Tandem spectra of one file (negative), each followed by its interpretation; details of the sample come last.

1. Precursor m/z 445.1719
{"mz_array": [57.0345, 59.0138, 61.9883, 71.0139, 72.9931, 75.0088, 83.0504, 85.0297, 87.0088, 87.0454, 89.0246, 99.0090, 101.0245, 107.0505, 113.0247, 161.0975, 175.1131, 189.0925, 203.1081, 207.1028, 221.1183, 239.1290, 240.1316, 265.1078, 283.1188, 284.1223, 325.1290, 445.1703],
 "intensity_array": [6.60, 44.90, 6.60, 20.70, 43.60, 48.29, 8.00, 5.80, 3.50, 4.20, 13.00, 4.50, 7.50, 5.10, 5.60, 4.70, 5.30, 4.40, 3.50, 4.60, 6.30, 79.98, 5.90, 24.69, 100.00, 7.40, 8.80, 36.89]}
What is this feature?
C20H29O11-; most likely C20H30O11 as [M-H]-. No structure assigned. Energy setting: 27.5.
Annotated peaks: 445.1703 = C20H29O11- (precursor) | 325.1290 = C16H21O7- | 283.1188 = C14H19O6- | 265.1078 = C14H17O5- | 239.1290 = C13H19O4- | 221.1183 = C13H17O3- | 207.1028 = C12H15O3- | 189.0925 = C12H13O2- | 175.1131 = C12H15O- | 161.0975 = C11H13O- | 113.0247 = C5H5O3- | 107.0505 = C7H7O- | 101.0245 = C4H5O3- | 99.0090 = C4H3O3- | 89.0246 = C3H5O3- | 87.0454 = C4H7O2- | 85.0297 = C4H5O2- | 83.0504 = C5H7O- | 75.0088 = C2H3O3- | 72.9931 = C2HO3- | 71.0139 = C3H3O2- | 59.0138 = C2H3O2- | 57.0345 = C3H5O-

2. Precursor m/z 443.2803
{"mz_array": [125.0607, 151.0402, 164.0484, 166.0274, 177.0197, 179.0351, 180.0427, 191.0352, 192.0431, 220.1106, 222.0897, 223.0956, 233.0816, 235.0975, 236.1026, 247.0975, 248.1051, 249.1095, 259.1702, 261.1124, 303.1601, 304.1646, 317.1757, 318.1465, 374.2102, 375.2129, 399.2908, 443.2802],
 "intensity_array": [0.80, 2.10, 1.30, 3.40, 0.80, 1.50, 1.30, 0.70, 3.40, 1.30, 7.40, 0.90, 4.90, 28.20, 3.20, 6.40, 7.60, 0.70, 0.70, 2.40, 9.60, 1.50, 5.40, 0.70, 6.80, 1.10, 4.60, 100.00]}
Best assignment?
C27H39O5-; most likely C27H40O5 as [M-H]-. No structure assigned. Energy setting: 27.5.
Annotated peaks: 443.2802 = C27H39O5- (precursor) | 399.2908 = C26H39O3- (CO2 lost) | 374.2102 = C22H30O5-• | 317.1757 = C19H25O4- | 303.1601 = C18H23O4- | 248.1051 = C14H16O4-• | 247.0975 = C14H15O4- | 235.0975 = C13H15O4- | 233.0816 = C13H13O4- | 222.0897 = C12H14O4-• | 192.0431 = C10H8O4-• | 179.0351 = C9H7O4- | 166.0274 = C8H6O4-• | 151.0402 = C8H7O3-

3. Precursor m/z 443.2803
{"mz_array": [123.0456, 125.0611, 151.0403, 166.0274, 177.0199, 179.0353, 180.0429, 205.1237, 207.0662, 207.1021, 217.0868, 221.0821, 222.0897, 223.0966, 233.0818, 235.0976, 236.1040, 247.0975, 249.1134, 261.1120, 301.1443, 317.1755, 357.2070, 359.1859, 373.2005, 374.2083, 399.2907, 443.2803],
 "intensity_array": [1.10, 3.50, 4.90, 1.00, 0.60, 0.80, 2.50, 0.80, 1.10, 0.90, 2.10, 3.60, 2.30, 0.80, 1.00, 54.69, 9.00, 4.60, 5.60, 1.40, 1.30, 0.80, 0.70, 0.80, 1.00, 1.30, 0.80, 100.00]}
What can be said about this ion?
C27H39O5-; most likely C27H40O5 as [M-H]-. No structure assigned. Energy setting: 27.5.
Structure candidates for C27H40O5 [M-H]-, most likely first: CCC(C)C(=O)C1=C(O)C(C)=C2OC(C(C)(O)CCC=C(C)C)CC2(CC=C(C)C)C1=O (0.07) | C=C(C)C1CCC(C)(O)C1CC1=C(O)C(C)(CC=C(C)C)C(=O)C(C(=O)C(C)CC)=C1O (0.04) | something else (0.89)
Annotated peaks: 443.2803 = C27H39O5- (precursor) | 249.1134 = C14H17O4- | 247.0975 = C14H15O4- | 235.0976 = C13H15O4- | 221.0821 = C12H13O4- | 151.0403 = C8H7O3- | 125.0611 = C7H9O2-

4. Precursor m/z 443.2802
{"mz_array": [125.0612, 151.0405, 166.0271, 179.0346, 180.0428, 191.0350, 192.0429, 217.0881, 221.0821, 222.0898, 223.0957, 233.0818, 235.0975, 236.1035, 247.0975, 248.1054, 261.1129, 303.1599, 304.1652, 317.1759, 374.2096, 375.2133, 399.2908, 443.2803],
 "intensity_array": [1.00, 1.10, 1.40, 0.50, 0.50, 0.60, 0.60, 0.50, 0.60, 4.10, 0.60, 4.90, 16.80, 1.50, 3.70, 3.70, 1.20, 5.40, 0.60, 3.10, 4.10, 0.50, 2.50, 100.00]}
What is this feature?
C27H39O5-; most likely C27H40O5 as [M-H]-. No structure assigned. Energy setting: 27.5.
Annotated peaks: 443.2803 = C27H39O5- (precursor) | 399.2908 = C26H39O3- (CO2 lost) | 374.2096 = C22H30O5-• | 317.1759 = C19H25O4- | 303.1599 = C18H23O4- | 261.1129 = C15H17O4- | 248.1054 = C14H16O4-• | 247.0975 = C14H15O4- | 235.0975 = C13H15O4- | 233.0818 = C13H13O4- | 222.0898 = C12H14O4-• | 151.0405 = C8H7O3- | 125.0612 = C7H9O2-

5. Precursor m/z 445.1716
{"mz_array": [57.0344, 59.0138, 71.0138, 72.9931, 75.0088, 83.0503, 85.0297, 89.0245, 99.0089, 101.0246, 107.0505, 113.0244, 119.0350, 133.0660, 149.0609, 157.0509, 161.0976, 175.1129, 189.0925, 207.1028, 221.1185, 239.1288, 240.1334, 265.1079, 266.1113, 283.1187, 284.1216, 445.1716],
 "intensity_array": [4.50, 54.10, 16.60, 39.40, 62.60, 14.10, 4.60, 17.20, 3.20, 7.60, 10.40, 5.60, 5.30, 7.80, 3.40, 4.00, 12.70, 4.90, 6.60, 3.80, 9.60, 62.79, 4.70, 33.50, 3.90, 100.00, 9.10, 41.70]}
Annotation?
C20H29O11-; most likely C20H30O11 as [M-H]-. No structure assigned. Energy setting: 27.5.
Annotated peaks: 445.1716 = C20H29O11- (precursor) | 283.1187 = C14H19O6- | 265.1079 = C14H17O5- | 239.1288 = C13H19O4- | 221.1185 = C13H17O3- | 189.0925 = C12H13O2- | 175.1129 = C12H15O- | 161.0976 = C11H13O- | 157.0509 = C7H9O4- | 133.0660 = C9H9O- | 119.0350 = C4H7O4- | 113.0244 = C5H5O3- | 107.0505 = C7H7O- | 101.0246 = C4H5O3- | 89.0245 = C3H5O3- | 85.0297 = C4H5O2- | 83.0503 = C5H7O- | 75.0088 = C2H3O3- | 72.9931 = C2HO3- | 71.0138 = C3H3O2- | 59.0138 = C2H3O2- | 57.0344 = C3H5O-

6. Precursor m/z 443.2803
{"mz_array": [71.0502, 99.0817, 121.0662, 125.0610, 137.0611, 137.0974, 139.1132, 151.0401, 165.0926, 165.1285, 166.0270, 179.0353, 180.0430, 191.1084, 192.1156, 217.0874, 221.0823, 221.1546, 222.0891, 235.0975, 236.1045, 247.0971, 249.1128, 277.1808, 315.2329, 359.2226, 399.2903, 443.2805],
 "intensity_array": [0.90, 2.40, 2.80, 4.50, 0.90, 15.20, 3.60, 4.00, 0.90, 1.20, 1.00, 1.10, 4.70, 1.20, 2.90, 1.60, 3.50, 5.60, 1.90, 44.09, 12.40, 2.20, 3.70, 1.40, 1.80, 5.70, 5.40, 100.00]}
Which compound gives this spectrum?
C27H39O5-; most likely C27H40O5 as [M-H]-. No structure assigned. Energy setting: 27.5.
Structure candidates for C27H40O5 [M-H]-, most likely first: CCC(C)C(=O)C1=C(O)C(C)=C2OC(C(C)(O)CCC=C(C)C)CC2(CC=C(C)C)C1=O (0.06) | C=C(C)C1CCC(C)(O)C1CC1=C(O)C(C)(CC=C(C)C)C(=O)C(C(=O)C(C)CC)=C1O (0.04) | something else (0.90)
Annotated peaks: 443.2805 = C27H39O5- (precursor) | 399.2903 = C26H39O3- (CO2 lost) | 359.2226 = C22H31O4- (C5H8O lost) | 315.2329 = C21H31O2- | 249.1128 = C14H17O4- | 247.0971 = C14H15O4- | 235.0975 = C13H15O4- | 221.1546 = C14H21O2- | 221.0823 = C12H13O4- | 180.0430 = C9H8O4-• | 151.0401 = C8H7O3- | 139.1132 = C9H15O- | 137.0974 = C9H13O- | 125.0610 = C7H9O2- | 121.0662 = C8H9O- | 99.0817 = C6H11O-

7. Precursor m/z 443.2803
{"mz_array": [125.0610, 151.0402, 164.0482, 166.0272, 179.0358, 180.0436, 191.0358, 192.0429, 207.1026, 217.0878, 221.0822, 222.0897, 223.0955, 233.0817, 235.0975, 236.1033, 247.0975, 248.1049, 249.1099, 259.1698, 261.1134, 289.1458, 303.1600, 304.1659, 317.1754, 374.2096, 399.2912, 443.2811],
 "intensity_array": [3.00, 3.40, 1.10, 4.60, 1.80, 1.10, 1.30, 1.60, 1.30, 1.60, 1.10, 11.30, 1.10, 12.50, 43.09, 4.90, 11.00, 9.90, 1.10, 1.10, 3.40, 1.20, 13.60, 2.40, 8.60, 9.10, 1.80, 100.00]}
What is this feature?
C27H39O5-; most likely C27H40O5 as [M-H]-. No structure assigned. Energy setting: 27.5.
Annotated peaks: 443.2811 = C27H39O5- (precursor) | 399.2912 = C26H39O3- (CO2 lost) | 374.2096 = C22H30O5-• | 317.1754 = C19H25O4- | 303.1600 = C18H23O4- | 261.1134 = C15H17O4- | 248.1049 = C14H16O4-• | 247.0975 = C14H15O4- | 235.0975 = C13H15O4- | 233.0817 = C13H13O4- | 222.0897 = C12H14O4-• | 179.0358 = C9H7O4- | 166.0272 = C8H6O4-• | 151.0402 = C8H7O3- | 125.0610 = C7H9O2-

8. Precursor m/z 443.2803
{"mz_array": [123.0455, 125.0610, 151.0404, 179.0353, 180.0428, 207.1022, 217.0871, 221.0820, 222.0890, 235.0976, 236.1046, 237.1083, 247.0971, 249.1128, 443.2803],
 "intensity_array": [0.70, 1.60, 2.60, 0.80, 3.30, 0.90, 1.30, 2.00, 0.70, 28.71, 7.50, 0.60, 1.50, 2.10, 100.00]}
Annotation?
C27H39O5-; most likely C27H40O5 as [M-H]-. No structure assigned. Energy setting: 27.5.
Structure candidates for C27H40O5 [M-H]-, most likely first: CCC(C)C(=O)C1=C(O)C(C)=C2OC(C(C)(O)CCC=C(C)C)CC2(CC=C(C)C)C1=O (0.07) | C=C(C)C1CCC(C)(O)C1CC1=C(O)C(C)(CC=C(C)C)C(=O)C(C(=O)C(C)CC)=C1O (0.04) | something else (0.89)
Annotated peaks: 443.2803 = C27H39O5- (precursor) | 249.1128 = C14H17O4- | 247.0971 = C14H15O4- | 235.0976 = C13H15O4- | 221.0820 = C12H13O4- | 217.0871 = C13H13O3- | 180.0428 = C9H8O4-• | 151.0404 = C8H7O3- | 125.0610 = C7H9O2-

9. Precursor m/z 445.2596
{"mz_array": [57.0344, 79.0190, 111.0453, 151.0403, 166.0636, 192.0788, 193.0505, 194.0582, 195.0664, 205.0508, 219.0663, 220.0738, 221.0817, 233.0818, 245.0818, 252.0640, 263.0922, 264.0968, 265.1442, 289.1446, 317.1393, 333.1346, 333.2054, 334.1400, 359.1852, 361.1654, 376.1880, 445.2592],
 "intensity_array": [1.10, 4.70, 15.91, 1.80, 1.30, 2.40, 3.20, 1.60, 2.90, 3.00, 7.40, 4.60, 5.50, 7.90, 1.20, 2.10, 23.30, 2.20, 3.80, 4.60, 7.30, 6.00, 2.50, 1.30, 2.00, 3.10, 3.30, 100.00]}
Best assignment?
The ion is C26H37O6-. Energy setting: 27.5.
Annotated peaks: 445.2592 = C26H37O6- (precursor) | 361.1654 = C20H25O6- (C6H12 lost) | 333.1346 = C18H21O6- | 317.1393 = C18H21O5- | 289.1446 = C17H21O4- | 265.1442 = C15H21O4- | 263.0922 = C14H15O5- | 245.0818 = C14H13O4- | 233.0818 = C13H13O4- | 221.0817 = C12H13O4- | 220.0738 = C12H12O4-• | 219.0663 = C12H11O4- | 205.0508 = C11H9O4- | 195.0664 = C10H11O4- | 193.0505 = C10H9O4- | 192.0788 = C11H12O3-• | 151.0403 = C8H7O3- | 111.0453 = C6H7O2- | 79.0190 = C5H3O- | 57.0344 = C3H5O-

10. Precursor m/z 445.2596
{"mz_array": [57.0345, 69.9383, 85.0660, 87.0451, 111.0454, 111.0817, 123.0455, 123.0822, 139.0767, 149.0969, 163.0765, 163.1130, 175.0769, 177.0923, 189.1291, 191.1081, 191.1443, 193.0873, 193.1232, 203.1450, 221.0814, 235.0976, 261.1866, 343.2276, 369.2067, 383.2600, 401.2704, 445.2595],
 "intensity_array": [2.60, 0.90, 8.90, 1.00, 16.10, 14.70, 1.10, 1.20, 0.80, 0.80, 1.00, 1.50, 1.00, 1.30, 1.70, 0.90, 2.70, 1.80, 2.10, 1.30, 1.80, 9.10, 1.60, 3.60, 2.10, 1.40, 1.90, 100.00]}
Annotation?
The ion is C26H37O6-. Energy setting: 27.5.
Annotated peaks: 445.2595 = C26H37O6- (precursor) | 401.2704 = C25H37O4- (CO2 lost) | 383.2600 = C25H35O3- (CH2O3 lost) | 369.2067 = C23H29O4- (C3H8O2 lost) | 343.2276 = C22H31O3- | 261.1866 = C17H25O2- | 235.0976 = C13H15O4- | 221.0814 = C12H13O4- | 203.1450 = C14H19O- | 193.1232 = C12H17O2- | 193.0873 = C11H13O3- | 191.1443 = C13H19O- | 191.1081 = C12H15O2- | 189.1291 = C13H17O- | 177.0923 = C11H13O2- | 175.0769 = C11H11O2- | 163.1130 = C11H15O- | 163.0765 = C10H11O2- | 149.0969 = C10H13O- | 139.0767 = C8H11O2- | 123.0822 = C8H11O- | 123.0455 = C7H7O2- | 111.0817 = C7H11O- | 111.0454 = C6H7O2- | 87.0451 = C4H7O2- | 85.0660 = C5H9O- | 57.0345 = C3H5O-

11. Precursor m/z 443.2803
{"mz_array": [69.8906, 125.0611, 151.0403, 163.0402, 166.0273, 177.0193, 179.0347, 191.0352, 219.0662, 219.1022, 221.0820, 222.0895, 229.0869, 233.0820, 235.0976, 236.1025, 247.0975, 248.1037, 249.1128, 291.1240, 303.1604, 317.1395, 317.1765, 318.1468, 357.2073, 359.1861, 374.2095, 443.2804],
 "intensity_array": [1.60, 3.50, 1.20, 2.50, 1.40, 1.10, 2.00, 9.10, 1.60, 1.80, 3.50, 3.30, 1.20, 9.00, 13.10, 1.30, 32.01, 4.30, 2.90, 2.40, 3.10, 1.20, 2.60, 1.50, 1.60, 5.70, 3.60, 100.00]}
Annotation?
C27H39O5-; most likely C27H40O5 as [M-H]-. No structure assigned. Energy setting: 27.5.
Annotated peaks: 443.2804 = C27H39O5- (precursor) | 374.2095 = C22H30O5-• | 359.1861 = C21H27O5- (C6H12 lost) | 357.2073 = C22H29O4- (C5H10O lost) | 317.1765 = C19H25O4- | 303.1604 = C18H23O4- | 291.1240 = C16H19O5- | 249.1128 = C14H17O4- | 247.0975 = C14H15O4- | 235.0976 = C13H15O4- | 233.0820 = C13H13O4- | 222.0895 = C12H14O4-• | 221.0820 = C12H13O4- | 219.1022 = C13H15O3- | 219.0662 = C12H11O4- | 191.0352 = C10H7O4- | 179.0347 = C9H7O4- | 163.0402 = C9H7O3- | 125.0611 = C7H9O2-

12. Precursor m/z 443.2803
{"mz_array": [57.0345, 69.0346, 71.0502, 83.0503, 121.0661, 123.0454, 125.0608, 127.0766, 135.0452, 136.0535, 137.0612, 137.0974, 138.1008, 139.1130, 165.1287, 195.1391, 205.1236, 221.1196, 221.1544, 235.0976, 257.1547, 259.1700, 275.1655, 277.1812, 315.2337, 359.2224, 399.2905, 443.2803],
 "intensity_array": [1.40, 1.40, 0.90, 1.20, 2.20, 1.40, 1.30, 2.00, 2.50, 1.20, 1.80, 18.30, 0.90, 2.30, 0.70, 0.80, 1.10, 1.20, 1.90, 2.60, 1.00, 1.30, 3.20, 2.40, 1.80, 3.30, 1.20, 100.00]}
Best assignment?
C27H39O5-; most likely C27H40O5 as [M-H]-. No structure assigned. Energy setting: 27.5.
Annotated peaks: 443.2803 = C27H39O5- (precursor) | 399.2905 = C26H39O3- (CO2 lost) | 359.2224 = C22H31O4- (C5H8O lost) | 315.2337 = C21H31O2- | 277.1812 = C17H25O3- | 275.1655 = C17H23O3- | 259.1700 = C17H23O2- | 257.1547 = C17H21O2- | 235.0976 = C13H15O4- | 221.1544 = C14H21O2- | 205.1236 = C13H17O2- | 195.1391 = C12H19O2- | 139.1130 = C9H15O- | 137.0974 = C9H13O- | 137.0612 = C8H9O2- | 135.0452 = C8H7O2- | 127.0766 = C7H11O2- | 125.0608 = C7H9O2- | 123.0454 = C7H7O2- | 121.0661 = C8H9O- | 83.0503 = C5H7O- | 71.0502 = C4H7O- | 69.0346 = C4H5O- | 57.0345 = C3H5O-

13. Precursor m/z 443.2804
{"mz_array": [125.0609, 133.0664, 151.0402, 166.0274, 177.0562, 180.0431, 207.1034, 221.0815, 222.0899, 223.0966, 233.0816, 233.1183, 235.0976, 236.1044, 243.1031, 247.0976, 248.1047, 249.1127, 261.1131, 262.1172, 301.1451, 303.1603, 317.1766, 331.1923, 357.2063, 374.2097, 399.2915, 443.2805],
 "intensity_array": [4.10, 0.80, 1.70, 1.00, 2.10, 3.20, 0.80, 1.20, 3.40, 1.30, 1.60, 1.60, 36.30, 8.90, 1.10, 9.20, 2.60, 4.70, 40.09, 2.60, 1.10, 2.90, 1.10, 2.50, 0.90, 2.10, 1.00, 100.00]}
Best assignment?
C27H39O5-; most likely C27H40O5 as [M-H]-. No structure assigned. Energy setting: 27.5.
Annotated peaks: 443.2805 = C27H39O5- (precursor) | 331.1923 = C20H27O4- | 303.1603 = C18H23O4- | 261.1131 = C15H17O4- | 249.1127 = C14H17O4- | 247.0976 = C14H15O4- | 235.0976 = C13H15O4- | 177.0562 = C10H9O3- | 151.0402 = C8H7O3- | 125.0609 = C7H9O2-

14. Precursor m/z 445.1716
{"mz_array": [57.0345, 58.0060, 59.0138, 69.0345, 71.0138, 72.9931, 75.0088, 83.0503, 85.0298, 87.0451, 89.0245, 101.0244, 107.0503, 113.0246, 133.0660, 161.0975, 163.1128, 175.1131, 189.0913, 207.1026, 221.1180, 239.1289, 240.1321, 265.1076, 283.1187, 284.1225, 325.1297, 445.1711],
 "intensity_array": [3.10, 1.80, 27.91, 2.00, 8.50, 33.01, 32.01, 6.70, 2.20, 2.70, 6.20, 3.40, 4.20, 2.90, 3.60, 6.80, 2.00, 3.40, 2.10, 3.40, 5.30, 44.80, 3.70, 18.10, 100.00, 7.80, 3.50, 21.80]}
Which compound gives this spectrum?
C20H29O11-; most likely C20H30O11 as [M-H]-. No structure assigned. Energy setting: 27.5.
Annotated peaks: 445.1711 = C20H29O11- (precursor) | 283.1187 = C14H19O6- | 265.1076 = C14H17O5- | 239.1289 = C13H19O4- | 221.1180 = C13H17O3- | 161.0975 = C11H13O- | 107.0503 = C7H7O- | 89.0245 = C3H5O3- | 83.0503 = C5H7O- | 75.0088 = C2H3O3- | 72.9931 = C2HO3- | 71.0138 = C3H3O2- | 59.0138 = C2H3O2-

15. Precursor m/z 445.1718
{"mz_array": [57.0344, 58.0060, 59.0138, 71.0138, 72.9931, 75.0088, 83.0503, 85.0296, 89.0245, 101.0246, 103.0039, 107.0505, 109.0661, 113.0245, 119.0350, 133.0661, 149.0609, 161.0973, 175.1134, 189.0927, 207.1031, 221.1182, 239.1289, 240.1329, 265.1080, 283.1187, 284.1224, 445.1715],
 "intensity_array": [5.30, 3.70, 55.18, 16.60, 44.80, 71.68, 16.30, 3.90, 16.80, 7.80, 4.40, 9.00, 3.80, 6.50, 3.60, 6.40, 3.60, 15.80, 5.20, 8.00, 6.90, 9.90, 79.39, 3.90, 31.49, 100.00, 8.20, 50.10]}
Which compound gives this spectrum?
C20H29O11-; most likely C20H30O11 as [M-H]-. No structure assigned. Energy setting: 27.5.
Annotated peaks: 445.1715 = C20H29O11- (precursor) | 283.1187 = C14H19O6- | 265.1080 = C14H17O5- | 239.1289 = C13H19O4- | 221.1182 = C13H17O3- | 207.1031 = C12H15O3- | 189.0927 = C12H13O2- | 175.1134 = C12H15O- | 161.0973 = C11H13O- | 133.0661 = C9H9O- | 113.0245 = C5H5O3- | 107.0505 = C7H7O- | 103.0039 = C3H3O4- | 101.0246 = C4H5O3- | 89.0245 = C3H5O3- | 83.0503 = C5H7O- | 75.0088 = C2H3O3- | 72.9931 = C2HO3- | 71.0138 = C3H3O2- | 59.0138 = C2H3O2- | 57.0344 = C3H5O-

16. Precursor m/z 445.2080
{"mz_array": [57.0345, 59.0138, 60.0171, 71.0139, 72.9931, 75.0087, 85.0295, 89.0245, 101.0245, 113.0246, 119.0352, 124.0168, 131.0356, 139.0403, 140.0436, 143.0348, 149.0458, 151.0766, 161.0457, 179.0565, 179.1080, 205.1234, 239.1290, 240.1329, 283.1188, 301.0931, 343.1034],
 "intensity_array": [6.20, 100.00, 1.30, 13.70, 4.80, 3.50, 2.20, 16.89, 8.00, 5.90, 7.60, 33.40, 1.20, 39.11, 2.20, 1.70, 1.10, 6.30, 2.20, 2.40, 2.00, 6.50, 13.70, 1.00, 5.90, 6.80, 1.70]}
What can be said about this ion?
The ion is C21H33O10-. Energy setting: 27.5.
Annotated peaks: 301.0931 = C13H17O8- | 283.1188 = C14H19O6- | 239.1290 = C13H19O4- | 205.1234 = C13H17O2- | 151.0766 = C9H11O2- | 139.0403 = C7H7O3- | 124.0168 = C6H4O3-• | 119.0352 = C4H7O4- | 113.0246 = C5H5O3- | 101.0245 = C4H5O3- | 89.0245 = C3H5O3- | 72.9931 = C2HO3- | 71.0139 = C3H3O2- | 59.0138 = C2H3O2- | 57.0345 = C3H5O-

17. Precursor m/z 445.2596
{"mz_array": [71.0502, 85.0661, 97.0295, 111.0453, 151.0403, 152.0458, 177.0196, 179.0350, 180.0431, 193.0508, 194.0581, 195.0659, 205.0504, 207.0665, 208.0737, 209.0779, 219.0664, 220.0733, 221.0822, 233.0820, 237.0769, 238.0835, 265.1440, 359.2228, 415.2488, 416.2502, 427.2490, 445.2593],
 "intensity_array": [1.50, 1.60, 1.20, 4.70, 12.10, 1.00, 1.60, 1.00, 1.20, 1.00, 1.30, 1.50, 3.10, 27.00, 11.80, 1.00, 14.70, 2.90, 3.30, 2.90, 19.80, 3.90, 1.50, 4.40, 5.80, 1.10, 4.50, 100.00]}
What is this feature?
The ion is C26H37O6-. Energy setting: 27.5.
Annotated peaks: 445.2593 = C26H37O6- (precursor) | 427.2490 = C26H35O5- (H2O lost) | 415.2488 = C25H35O5- (CH2O lost) | 359.2228 = C22H31O4- (C4H6O2 lost) | 265.1440 = C15H21O4- | 237.0769 = C12H13O5- | 233.0820 = C13H13O4- | 221.0822 = C12H13O4- | 219.0664 = C12H11O4- | 208.0737 = C11H12O4-• | 207.0665 = C11H11O4- | 205.0504 = C11H9O4- | 195.0659 = C10H11O4- | 177.0196 = C9H5O4- | 151.0403 = C8H7O3- | 111.0453 = C6H7O2- | 97.0295 = C5H5O2- | 85.0661 = C5H9O- | 71.0502 = C4H7O-

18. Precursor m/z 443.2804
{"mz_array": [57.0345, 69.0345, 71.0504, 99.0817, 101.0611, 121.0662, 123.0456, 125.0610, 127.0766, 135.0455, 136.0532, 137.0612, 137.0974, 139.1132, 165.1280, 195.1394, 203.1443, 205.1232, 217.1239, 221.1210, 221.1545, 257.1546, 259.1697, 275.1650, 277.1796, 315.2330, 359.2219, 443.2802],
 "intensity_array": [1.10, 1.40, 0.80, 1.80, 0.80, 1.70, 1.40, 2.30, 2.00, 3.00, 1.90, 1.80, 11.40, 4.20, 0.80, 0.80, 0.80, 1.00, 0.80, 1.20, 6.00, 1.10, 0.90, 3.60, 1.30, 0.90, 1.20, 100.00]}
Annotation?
C27H39O5-; most likely C27H40O5 as [M-H]-. No structure assigned. Energy setting: 27.5.
Annotated peaks: 443.2802 = C27H39O5- (precursor) | 359.2219 = C22H31O4- (C5H8O lost) | 315.2330 = C21H31O2- | 275.1650 = C17H23O3- | 259.1697 = C17H23O2- | 257.1546 = C17H21O2- | 221.1545 = C14H21O2- | 217.1239 = C14H17O2- | 205.1232 = C13H17O2- | 203.1443 = C14H19O- | 195.1394 = C12H19O2- | 165.1280 = C11H17O- | 139.1132 = C9H15O- | 137.0974 = C9H13O- | 137.0612 = C8H9O2- | 136.0532 = C8H8O2-• | 135.0455 = C8H7O2- | 127.0766 = C7H11O2- | 125.0610 = C7H9O2- | 123.0456 = C7H7O2- | 121.0662 = C8H9O- | 101.0611 = C5H9O2- | 99.0817 = C6H11O- | 71.0504 = C4H7O- | 69.0345 = C4H5O- | 57.0345 = C3H5O-

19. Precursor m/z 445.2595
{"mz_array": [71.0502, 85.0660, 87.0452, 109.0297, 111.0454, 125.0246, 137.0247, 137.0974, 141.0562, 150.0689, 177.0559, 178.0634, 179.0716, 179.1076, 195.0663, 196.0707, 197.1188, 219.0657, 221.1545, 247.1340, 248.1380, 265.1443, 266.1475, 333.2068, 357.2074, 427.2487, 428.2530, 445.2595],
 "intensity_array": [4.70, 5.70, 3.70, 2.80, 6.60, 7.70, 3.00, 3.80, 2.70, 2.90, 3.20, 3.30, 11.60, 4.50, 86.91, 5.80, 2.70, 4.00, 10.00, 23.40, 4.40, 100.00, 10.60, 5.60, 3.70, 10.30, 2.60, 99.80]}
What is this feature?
The ion is C26H37O6-. Energy setting: 27.5.
Annotated peaks: 445.2595 = C26H37O6- (precursor) | 427.2487 = C26H35O5- (H2O lost) | 333.2068 = C20H29O4- | 265.1443 = C15H21O4- | 247.1340 = C15H19O3- | 221.1545 = C14H21O2- | 219.0657 = C12H11O4- | 195.0663 = C10H11O4- | 179.1076 = C11H15O2- | 179.0716 = C10H11O3- | 125.0246 = C6H5O3- | 111.0454 = C6H7O2- | 85.0660 = C5H9O- | 71.0502 = C4H7O-

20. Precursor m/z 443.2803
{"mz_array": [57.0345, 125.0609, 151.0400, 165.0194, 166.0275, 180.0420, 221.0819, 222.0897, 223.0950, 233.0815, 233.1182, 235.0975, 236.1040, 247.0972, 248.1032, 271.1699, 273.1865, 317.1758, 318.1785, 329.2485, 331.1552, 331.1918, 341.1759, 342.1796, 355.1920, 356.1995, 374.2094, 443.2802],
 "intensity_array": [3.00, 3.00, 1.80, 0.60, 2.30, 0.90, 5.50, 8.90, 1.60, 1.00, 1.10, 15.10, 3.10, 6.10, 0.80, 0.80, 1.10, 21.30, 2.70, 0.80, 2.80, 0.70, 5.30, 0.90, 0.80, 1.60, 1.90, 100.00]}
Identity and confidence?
C27H39O5-; most likely C27H40O5 as [M-H]-. No structure assigned. Energy setting: 27.5.
Annotated peaks: 443.2802 = C27H39O5- (precursor) | 341.1759 = C21H25O4- | 331.1552 = C19H23O5- | 317.1758 = C19H25O4- | 273.1865 = C18H25O2- | 247.0972 = C14H15O4- | 235.0975 = C13H15O4- | 233.1182 = C14H17O3- | 233.0815 = C13H13O4- | 222.0897 = C12H14O4-• | 221.0819 = C12H13O4- | 166.0275 = C8H6O4-• | 151.0400 = C8H7O3- | 125.0609 = C7H9O2- | 57.0345 = C3H5O-

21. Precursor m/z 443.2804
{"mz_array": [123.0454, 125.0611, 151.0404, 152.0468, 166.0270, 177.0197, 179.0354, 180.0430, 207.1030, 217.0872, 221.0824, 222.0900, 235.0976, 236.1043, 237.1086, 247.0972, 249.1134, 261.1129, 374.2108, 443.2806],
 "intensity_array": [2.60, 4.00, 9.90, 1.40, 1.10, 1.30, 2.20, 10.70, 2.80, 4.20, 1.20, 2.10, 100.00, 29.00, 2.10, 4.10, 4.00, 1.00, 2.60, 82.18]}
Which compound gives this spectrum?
C27H39O5-; most likely C27H40O5 as [M-H]-. No structure assigned. Energy setting: 27.5.
Structure candidates for C27H40O5 [M-H]-, most likely first: CCC(C)C(=O)C1=C(O)C(C)=C2OC(C(C)(O)CCC=C(C)C)CC2(CC=C(C)C)C1=O (0.07) | C=C(C)C1CCC(C)(O)C1CC1=C(O)C(C)(CC=C(C)C)C(=O)C(C(=O)C(C)CC)=C1O (0.04) | something else (0.89)
Annotated peaks: 443.2806 = C27H39O5- (precursor) | 249.1134 = C14H17O4- | 247.0972 = C14H15O4- | 235.0976 = C13H15O4- | 217.0872 = C13H13O3- | 180.0430 = C9H8O4-• | 151.0404 = C8H7O3- | 125.0611 = C7H9O2-

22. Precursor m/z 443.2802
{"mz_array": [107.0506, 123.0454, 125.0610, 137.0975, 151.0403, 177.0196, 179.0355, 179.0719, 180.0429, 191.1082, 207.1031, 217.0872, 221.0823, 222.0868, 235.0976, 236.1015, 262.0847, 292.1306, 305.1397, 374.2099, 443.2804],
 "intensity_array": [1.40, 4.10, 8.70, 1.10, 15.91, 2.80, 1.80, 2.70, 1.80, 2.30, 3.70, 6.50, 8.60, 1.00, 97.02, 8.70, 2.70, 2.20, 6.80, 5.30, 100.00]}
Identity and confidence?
C27H39O5-; most likely C27H40O5 as [M-H]-. No structure assigned. Energy setting: 27.5.
Structure candidates for C27H40O5 [M-H]-, most likely first: CCC(C)C(=O)C1=C(O)C(C)=C2OC(C(C)(O)CCC=C(C)C)CC2(CC=C(C)C)C1=O (0.07) | C=C(C)C1CCC(C)(O)C1CC1=C(O)C(C)(CC=C(C)C)C(=O)C(C(=O)C(C)CC)=C1O (0.04) | something else (0.89)
Annotated peaks: 443.2804 = C27H39O5- (precursor) | 305.1397 = C17H21O5- | 235.0976 = C13H15O4- | 221.0823 = C12H13O4- | 217.0872 = C13H13O3- | 151.0403 = C8H7O3- | 125.0610 = C7H9O2- | 123.0454 = C7H7O2-

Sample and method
Study organism: Hypericum longistylum
MS platform: Q Exactive
Dataset: Reference metabolome of Hypericum longistylum, several tissues, redundant spectra removed
